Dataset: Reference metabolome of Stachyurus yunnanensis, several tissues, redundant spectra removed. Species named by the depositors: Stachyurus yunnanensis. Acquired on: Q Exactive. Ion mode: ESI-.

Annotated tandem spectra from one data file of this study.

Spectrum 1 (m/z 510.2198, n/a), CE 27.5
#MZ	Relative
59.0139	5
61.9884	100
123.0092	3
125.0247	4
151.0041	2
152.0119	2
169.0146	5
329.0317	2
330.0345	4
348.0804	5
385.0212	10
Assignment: No confident match or formula.

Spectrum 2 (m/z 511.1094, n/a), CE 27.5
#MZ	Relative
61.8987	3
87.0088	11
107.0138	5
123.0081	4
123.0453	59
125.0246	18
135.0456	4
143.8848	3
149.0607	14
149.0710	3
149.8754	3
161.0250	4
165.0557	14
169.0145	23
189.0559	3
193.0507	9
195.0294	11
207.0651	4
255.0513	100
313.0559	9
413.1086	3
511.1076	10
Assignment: Composition C22H23O14-; not identified further.
Peaks:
- 511.1076 C22H23O14- (precursor)
- 313.0559 C13H13O9-
- 255.0513 C11H11O7-
- 195.0294 C9H7O5-
- 193.0507 C10H9O4-
- 169.0145 C7H5O5-
- 165.0557 C9H9O3-
- 149.0607 C9H9O2-
- 135.0456 C8H7O2-
- 125.0246 C6H5O3-
- 123.0453 C7H7O2-
- 87.0088 C3H3O3-

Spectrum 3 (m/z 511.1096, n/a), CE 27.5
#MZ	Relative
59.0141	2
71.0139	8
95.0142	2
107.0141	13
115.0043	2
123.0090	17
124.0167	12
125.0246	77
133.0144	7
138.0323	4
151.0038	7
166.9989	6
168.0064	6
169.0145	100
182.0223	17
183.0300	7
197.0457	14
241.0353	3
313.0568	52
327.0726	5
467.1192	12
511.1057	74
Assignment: No confident match or formula.

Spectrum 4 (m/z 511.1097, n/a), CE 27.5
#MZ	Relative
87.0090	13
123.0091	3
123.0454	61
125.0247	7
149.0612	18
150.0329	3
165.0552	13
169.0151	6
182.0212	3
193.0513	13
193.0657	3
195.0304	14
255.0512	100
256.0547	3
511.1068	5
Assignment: Composition C22H23O14-; not identified further.
Peaks:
- 511.1068 C22H23O14- (precursor)
- 255.0512 C11H11O7-
- 195.0304 C9H7O5-
- 193.0513 C10H9O4-
- 169.0151 C7H5O5-
- 165.0552 C9H9O3-
- 149.0612 C9H9O2-
- 125.0247 C6H5O3-
- 123.0454 C7H7O2-
- 87.0090 C3H3O3-

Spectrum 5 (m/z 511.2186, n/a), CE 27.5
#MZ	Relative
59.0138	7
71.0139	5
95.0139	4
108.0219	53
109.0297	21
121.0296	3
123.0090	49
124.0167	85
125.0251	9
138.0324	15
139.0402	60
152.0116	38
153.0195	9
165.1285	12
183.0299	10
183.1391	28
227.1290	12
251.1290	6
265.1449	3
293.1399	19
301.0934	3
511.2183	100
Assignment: Ion C25H35O11-, likely [M-H]- of C25H36O11; structure open.
Peaks:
- 511.2183 C25H35O11- (precursor)
- 293.1399 C16H21O5-
- 251.1290 C14H19O4-
- 227.1290 C12H19O4-
- 183.1391 C11H19O2-
- 183.0299 C8H7O5-
- 165.1285 C11H17O-
- 153.0195 C7H5O4-
- 152.0116 C7H4O4-•
- 139.0402 C7H7O3-
- 138.0324 C7H6O3-•
- 125.0251 C6H5O3-
- 124.0167 C6H4O3-•
- 109.0297 C6H5O2-
- 108.0219 C6H4O2-•
- 95.0139 C5H3O2-
- 71.0139 C3H3O2-
- 59.0138 C2H3O2-

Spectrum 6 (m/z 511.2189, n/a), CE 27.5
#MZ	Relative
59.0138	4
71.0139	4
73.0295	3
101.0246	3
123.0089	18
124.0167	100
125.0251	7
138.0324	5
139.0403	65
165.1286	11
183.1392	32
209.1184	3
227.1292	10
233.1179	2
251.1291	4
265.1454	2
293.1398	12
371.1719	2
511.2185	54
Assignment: Ion C25H35O11-, likely [M-H]- of C25H36O11; structure open.
Peaks:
- 511.2185 C25H35O11- (precursor)
- 293.1398 C16H21O5-
- 251.1291 C14H19O4-
- 227.1292 C12H19O4-
- 183.1392 C11H19O2-
- 165.1286 C11H17O-
- 139.0403 C7H7O3-
- 125.0251 C6H5O3-
- 124.0167 C6H4O3-•

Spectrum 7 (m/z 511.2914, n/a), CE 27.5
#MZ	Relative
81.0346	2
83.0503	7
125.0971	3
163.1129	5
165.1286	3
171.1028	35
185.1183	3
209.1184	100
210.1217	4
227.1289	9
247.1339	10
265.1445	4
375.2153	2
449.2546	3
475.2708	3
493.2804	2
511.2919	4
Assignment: Ion C27H43O9-, likely [M-H]- of C27H44O9; structure open.
Peaks:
- 511.2919 C27H43O9- (precursor)
- 247.1339 C15H19O3-
- 227.1289 C12H19O4-
- 209.1184 C12H17O3-
- 171.1028 C9H15O3-
- 163.1129 C11H15O-
- 83.0503 C5H7O-

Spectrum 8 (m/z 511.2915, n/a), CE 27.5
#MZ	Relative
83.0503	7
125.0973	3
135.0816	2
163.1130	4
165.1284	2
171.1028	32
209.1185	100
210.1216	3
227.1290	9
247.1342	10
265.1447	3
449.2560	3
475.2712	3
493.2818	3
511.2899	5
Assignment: Ion C27H43O9-, likely [M-H]- of C27H44O9; structure open.
Peaks:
- 511.2899 C27H43O9- (precursor)
- 247.1342 C15H19O3-
- 227.1290 C12H19O4-
- 209.1185 C12H17O3-
- 171.1028 C9H15O3-
- 163.1130 C11H15O-
- 83.0503 C5H7O-

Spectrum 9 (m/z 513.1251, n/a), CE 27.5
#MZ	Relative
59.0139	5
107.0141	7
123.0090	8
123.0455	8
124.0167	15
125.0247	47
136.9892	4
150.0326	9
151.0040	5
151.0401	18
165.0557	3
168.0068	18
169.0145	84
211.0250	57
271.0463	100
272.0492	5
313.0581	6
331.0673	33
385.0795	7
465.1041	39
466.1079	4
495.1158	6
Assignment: Ion C22H25O14-, likely [M-H]- of C22H26O14; structure open.
Peaks:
- 495.1158 C22H23O13- (H2O lost)
- 465.1041 C21H21O12- (CH4O2 lost)
- 385.0795 C16H17O11-
- 331.0673 C13H15O10-
- 313.0581 C13H13O9-
- 271.0463 C11H11O8-
- 211.0250 C9H7O6-
- 169.0145 C7H5O5-
- 168.0068 C7H4O5-•
- 151.0401 C8H7O3-
- 125.0247 C6H5O3-
- 124.0167 C6H4O3-•
- 123.0455 C7H7O2-
- 59.0139 C2H3O2-
Chance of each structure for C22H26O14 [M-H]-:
- 0.21 O=C(OCC1OC(OC(CO)C(O)c2ccc(O)c(O)c2)C(O)C(O)C1O)c1cc(O)c(O)c(O)c1 (in silico)
- 0.79 other

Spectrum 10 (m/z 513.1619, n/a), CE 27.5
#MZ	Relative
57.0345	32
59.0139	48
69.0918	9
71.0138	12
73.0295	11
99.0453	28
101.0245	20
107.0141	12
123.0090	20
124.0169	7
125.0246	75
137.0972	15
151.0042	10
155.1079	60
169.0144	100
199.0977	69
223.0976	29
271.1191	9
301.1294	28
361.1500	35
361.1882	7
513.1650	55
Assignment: Ion C23H29O13-, likely [M-H]- of C23H30O13; structure open.
Peaks:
- 513.1650 C23H29O13- (precursor)
- 361.1500 C16H25O9-
- 301.1294 C14H21O7-
- 271.1191 C13H19O6-
- 223.0976 C12H15O4-
- 199.0977 C10H15O4-
- 169.0144 C7H5O5-
- 155.1079 C9H15O2-
- 137.0972 C9H13O-
- 125.0246 C6H5O3-
- 101.0245 C4H5O3-
- 99.0453 C5H7O2-
- 73.0295 C3H5O2-
- 71.0138 C3H3O2-
- 59.0139 C2H3O2-
- 57.0345 C3H5O-

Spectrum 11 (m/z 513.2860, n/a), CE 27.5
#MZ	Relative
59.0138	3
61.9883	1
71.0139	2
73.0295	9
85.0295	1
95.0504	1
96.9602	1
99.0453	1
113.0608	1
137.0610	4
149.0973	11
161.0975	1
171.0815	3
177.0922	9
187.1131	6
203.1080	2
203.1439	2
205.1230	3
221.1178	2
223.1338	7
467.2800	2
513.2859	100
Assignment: Composition C30H41O7-; not identified further.
Peaks:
- 513.2859 C30H41O7- (precursor)
- 467.2800 C29H39O5- (CH2O2 lost)
- 223.1338 C13H19O3-
- 221.1178 C13H17O3-
- 205.1230 C13H17O2-
- 203.1439 C14H19O-
- 203.1080 C13H15O2-
- 187.1131 C13H15O-
- 177.0922 C11H13O2-
- 171.0815 C12H11O-
- 161.0975 C11H13O-
- 149.0973 C10H13O-
- 137.0610 C8H9O2-
- 113.0608 C6H9O2-
- 99.0453 C5H7O2-
- 95.0504 C6H7O-
- 85.0295 C4H5O2-
- 73.0295 C3H5O2-
- 71.0139 C3H3O2-
- 59.0138 C2H3O2-

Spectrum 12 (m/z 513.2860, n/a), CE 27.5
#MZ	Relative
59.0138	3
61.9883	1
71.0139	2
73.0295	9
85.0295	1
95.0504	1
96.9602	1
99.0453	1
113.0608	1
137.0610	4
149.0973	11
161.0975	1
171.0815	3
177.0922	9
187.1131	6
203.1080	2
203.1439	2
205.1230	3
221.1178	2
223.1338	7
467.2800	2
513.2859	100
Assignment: Composition C30H41O7-; not identified further.
Peaks:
- 513.2859 C30H41O7- (precursor)
- 467.2800 C29H39O5- (CH2O2 lost)
- 223.1338 C13H19O3-
- 221.1178 C13H17O3-
- 205.1230 C13H17O2-
- 203.1439 C14H19O-
- 203.1080 C13H15O2-
- 187.1131 C13H15O-
- 177.0922 C11H13O2-
- 171.0815 C12H11O-
- 161.0975 C11H13O-
- 149.0973 C10H13O-
- 137.0610 C8H9O2-
- 113.0608 C6H9O2-
- 99.0453 C5H7O2-
- 95.0504 C6H7O-
- 85.0295 C4H5O2-
- 73.0295 C3H5O2-
- 71.0139 C3H3O2-
- 59.0138 C2H3O2-

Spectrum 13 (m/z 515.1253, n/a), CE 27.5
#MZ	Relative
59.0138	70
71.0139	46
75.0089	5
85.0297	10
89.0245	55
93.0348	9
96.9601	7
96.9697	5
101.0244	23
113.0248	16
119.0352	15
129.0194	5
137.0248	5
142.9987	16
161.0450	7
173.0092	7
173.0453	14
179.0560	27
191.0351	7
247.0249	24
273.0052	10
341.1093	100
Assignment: Composition C18H27O17-; not identified further.
Peaks:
- 341.1093 C12H21O11-
- 247.0249 C12H7O6-
- 191.0351 C10H7O4-
- 179.0560 C6H11O6-
- 173.0453 C7H9O5-
- 173.0092 C6H5O6-
- 161.0450 C6H9O5-
- 142.9987 C5H3O5-
- 137.0248 C7H5O3-
- 129.0194 C5H5O4-
- 119.0352 C4H7O4-
- 113.0248 C5H5O3-
- 101.0244 C4H5O3-
- 93.0348 C6H5O-
- 89.0245 C3H5O3-
- 85.0297 C4H5O2-
- 75.0089 C2H3O3-
- 71.0139 C3H3O2-
- 59.0138 C2H3O2-

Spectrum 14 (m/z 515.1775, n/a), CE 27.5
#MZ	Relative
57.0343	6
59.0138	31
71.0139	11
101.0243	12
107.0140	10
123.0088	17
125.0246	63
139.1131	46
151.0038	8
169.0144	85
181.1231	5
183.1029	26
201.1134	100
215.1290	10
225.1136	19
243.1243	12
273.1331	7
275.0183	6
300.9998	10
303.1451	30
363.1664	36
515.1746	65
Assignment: Unassigned.

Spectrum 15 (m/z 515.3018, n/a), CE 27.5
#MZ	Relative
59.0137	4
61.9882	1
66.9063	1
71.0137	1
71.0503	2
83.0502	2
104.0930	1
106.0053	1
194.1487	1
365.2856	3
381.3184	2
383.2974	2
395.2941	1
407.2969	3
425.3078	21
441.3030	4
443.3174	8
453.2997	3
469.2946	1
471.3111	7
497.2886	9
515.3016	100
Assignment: Composition C30H43O7-; not identified further.
Peaks:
- 515.3016 C30H43O7- (precursor)
- 471.3111 C29H43O5- (CO2 lost)
- 443.3174 C28H43O4- (C2O3 lost)
- 441.3030 C28H41O4- (C2H2O3 lost)
- 425.3078 C28H41O3- (C2H2O4 lost)
- 407.2969 C28H39O2-
- 383.2974 C26H39O2-
- 381.3184 C27H41O-
- 365.2856 C26H37O-
- 83.0502 C5H7O-
- 71.0503 C4H7O-
- 71.0137 C3H3O2-
- 59.0137 C2H3O2-

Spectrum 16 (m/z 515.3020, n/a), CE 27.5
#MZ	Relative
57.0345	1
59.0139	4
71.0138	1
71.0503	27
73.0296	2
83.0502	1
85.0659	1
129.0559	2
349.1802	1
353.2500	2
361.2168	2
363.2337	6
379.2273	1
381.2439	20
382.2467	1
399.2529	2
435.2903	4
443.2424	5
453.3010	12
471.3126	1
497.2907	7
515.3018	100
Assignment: Composition C30H43O7-; not identified further.
Peaks:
- 515.3018 C30H43O7- (precursor)
- 497.2907 C30H41O6- (H2O lost)
- 471.3126 C29H43O5- (CO2 lost)
- 453.3010 C29H41O4- (CH2O3 lost)
- 435.2903 C29H39O3- (CH4O4 lost)
- 381.2439 C25H33O3-
- 379.2273 C25H31O3-
- 363.2337 C25H31O2-
- 353.2500 C24H33O2-
- 129.0559 C6H9O3-
- 73.0296 C3H5O2-
- 71.0503 C4H7O-
- 71.0138 C3H3O2-
- 59.0139 C2H3O2-
- 57.0345 C3H5O-

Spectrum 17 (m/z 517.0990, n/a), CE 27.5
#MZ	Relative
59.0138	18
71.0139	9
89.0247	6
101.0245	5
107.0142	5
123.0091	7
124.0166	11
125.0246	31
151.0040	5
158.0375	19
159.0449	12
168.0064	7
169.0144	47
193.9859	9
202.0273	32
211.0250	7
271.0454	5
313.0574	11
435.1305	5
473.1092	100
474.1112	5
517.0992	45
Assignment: Ion C24H21O13-, likely [M-H]- of C24H22O13; structure open.
Peaks:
- 517.0992 C24H21O13- (precursor)
- 473.1092 C23H21O11- (CO2 lost)
- 313.0574 C13H13O9-
- 271.0454 C11H11O8-
- 211.0250 C9H7O6-
- 202.0273 C11H6O4-•
- 169.0144 C7H5O5-
- 159.0449 C10H7O2-
- 158.0375 C10H6O2-•
- 125.0246 C6H5O3-
- 124.0166 C6H4O3-•
- 101.0245 C4H5O3-
- 89.0247 C3H5O3-
- 71.0139 C3H3O2-
- 59.0138 C2H3O2-
Chance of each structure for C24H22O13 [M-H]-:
- 0.17 O=C(OCC1OC(Oc2cc(C(=O)O)c(O)c3ccccc23)C(O)C(O)C1O)c1cc(O)c(O)c(O)c1 (in silico)
- 0.83 other

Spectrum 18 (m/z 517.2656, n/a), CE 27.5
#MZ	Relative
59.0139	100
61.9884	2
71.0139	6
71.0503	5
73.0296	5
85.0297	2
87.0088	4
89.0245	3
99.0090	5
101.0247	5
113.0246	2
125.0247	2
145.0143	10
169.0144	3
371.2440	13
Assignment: Composition C25H41O11-; not identified further.
Peaks:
- 371.2440 C20H35O6-
- 145.0143 C5H5O5-
- 101.0247 C4H5O3-
- 99.0090 C4H3O3-
- 87.0088 C3H3O3-
- 73.0296 C3H5O2-
- 71.0503 C4H7O-
- 71.0139 C3H3O2-
- 59.0139 C2H3O2-

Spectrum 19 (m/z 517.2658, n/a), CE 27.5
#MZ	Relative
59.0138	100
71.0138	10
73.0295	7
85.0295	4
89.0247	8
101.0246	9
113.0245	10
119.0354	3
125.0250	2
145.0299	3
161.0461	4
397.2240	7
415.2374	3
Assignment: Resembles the [M-H]- spectrum of Geranyl 6-O-alpha-L-arabinofuranosyl-beta-D-glucopyranoside (CC(C)=CCCC(C)=CCOC1OC(COC2OC(CO)C(O)C2O)C(O)C(O)C1O, m/z 447.2236); the precursor differs by +C4H6O. 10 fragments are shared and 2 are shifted. Likely C25H42O11, observed as [M-H]-. The scaffold is a hypothesis.
Peaks:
- 113.0245 C5H5O3-
- 101.0246 C4H5O3-
- 89.0247 C3H5O3-
- 85.0295 C4H5O2-
- 73.0295 C3H5O2-
- 71.0138 C3H3O2-
- 59.0138 C2H3O2-

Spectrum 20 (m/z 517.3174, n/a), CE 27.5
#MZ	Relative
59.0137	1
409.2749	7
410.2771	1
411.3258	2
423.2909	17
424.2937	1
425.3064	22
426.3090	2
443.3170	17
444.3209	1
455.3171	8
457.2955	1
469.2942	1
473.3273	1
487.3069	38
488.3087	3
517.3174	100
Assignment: Composition C30H45O7-; not identified further.
Peaks:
- 517.3174 C30H45O7- (precursor)
- 487.3069 C29H43O6- (CH2O lost)
- 455.3171 C29H43O4- (CH2O3 lost)
- 443.3170 C28H43O4- (C2H2O3 lost)
- 425.3064 C28H41O3- (C2H4O4 lost)
- 423.2909 C28H39O3- (C2H6O4 lost)
- 411.3258 C28H43O2-
- 409.2749 C27H37O3-
